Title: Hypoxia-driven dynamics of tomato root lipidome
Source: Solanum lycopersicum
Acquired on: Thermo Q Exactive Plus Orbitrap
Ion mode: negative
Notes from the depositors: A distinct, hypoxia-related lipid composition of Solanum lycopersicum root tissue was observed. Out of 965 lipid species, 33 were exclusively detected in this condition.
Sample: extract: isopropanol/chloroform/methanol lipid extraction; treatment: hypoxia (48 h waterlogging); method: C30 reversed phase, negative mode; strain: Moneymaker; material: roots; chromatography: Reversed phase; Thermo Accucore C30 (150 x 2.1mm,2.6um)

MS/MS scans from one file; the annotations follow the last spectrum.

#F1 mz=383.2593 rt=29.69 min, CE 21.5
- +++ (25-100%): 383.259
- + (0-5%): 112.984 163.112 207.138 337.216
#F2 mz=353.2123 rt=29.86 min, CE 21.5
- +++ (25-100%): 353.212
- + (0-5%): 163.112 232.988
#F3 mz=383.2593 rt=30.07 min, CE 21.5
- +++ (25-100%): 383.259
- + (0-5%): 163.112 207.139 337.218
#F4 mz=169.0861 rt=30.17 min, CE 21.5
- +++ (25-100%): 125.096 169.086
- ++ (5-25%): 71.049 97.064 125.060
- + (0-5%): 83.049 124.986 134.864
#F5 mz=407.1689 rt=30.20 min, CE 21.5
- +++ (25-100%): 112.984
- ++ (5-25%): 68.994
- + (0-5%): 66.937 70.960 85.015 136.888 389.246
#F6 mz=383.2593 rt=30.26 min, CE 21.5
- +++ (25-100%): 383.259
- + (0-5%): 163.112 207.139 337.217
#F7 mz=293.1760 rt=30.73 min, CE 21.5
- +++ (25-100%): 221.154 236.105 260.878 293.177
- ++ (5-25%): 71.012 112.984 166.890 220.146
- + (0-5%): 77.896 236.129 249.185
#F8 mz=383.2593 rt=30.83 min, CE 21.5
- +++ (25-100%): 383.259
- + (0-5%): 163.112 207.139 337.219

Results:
F1 (383.2593): C25H35O3-; most likely C25H36O3 as [M-H]-. No structure assigned. Likely class: Benzene and substituted derivatives. (p = 0.99).
Candidates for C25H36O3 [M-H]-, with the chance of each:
- CCOCc1cc(Cc2cc(C)cc(C(C)(C)C)c2O)c(O)c(C(C)(C)C)c1 (in silico): 6%
- CCOCc1cc(C(C)(C)C)cc(Cc2cc(C(C)(C)C)cc(C)c2O)c1O (in silico): 5%
- CCOC(c1cc(C)cc(C(C)(C)C)c1O)c1cc(C)cc(C(C)(C)C)c1O: 4%
- not listed: 85%
Assigned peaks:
- 163.112 C11H15O-
- 207.138 C13H19O2-
- 337.216 C23H29O2- loss of C2H6O
- 383.259 C25H35O3- (precursor)
F2 (353.2123): Composition C23H29O3-; not identified further.
Assigned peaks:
- 163.112 C11H15O-
- 353.212 C23H29O3- (precursor)
F3 (383.2593): C25H35O3-; most likely C25H36O3 as [M-H]-. No structure assigned. Likely class: Benzene and substituted derivatives.
Assigned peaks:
- 163.112 C11H15O-
- 207.139 C13H19O2-
- 337.218 C23H29O2- loss of C2H6O
- 383.259 C25H35O3- (precursor)
F4 (169.0861): Not annotated.
F5 (407.1689): No annotation.
F6 (383.2593): C25H35O3-; most likely C25H36O3 as [M-H]-. No structure assigned. Likely class: Benzene and substituted derivatives.
Assigned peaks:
- 163.112 C11H15O-
- 207.139 C13H19O2-
- 337.217 C23H29O2- loss of C2H6O
- 383.259 C25H35O3- (precursor)
F7 (293.1760): C17H25O4-; most likely C17H26O4 as [M-H]-. No structure assigned.
Candidates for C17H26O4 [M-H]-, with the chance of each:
- CC(C)(C)C1=CC(O)(CCC(=O)O)C=C(C(C)(C)C)C1=O: 36%
- CCOC(=O)C1=CC(O)(C(C)(C)C)C(=O)C(C(C)(C)C)=C1: 4%
- (3,5-ditert-butyl-4-hydroxyphenyl) 3-hydroxypropanoate, CC(C)(C)c1cc(OC(=O)CCO)cc(C(C)(C)C)c1O: 4%
- not listed: 56%
Assigned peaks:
- 220.146 C14H20O2-•
- 221.154 C14H21O2- loss of C3H4O2
- 236.105 C13H16O4-•
- 293.177 C17H25O4- (precursor)
F8 (383.2593): C25H35O3-; most likely C25H36O3 as [M-H]-. No structure assigned. Likely class: Benzene and substituted derivatives. (p = 0.99).
Assigned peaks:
- 163.112 C11H15O-
- 207.139 C13H19O2-
- 383.259 C25H35O3- (precursor)
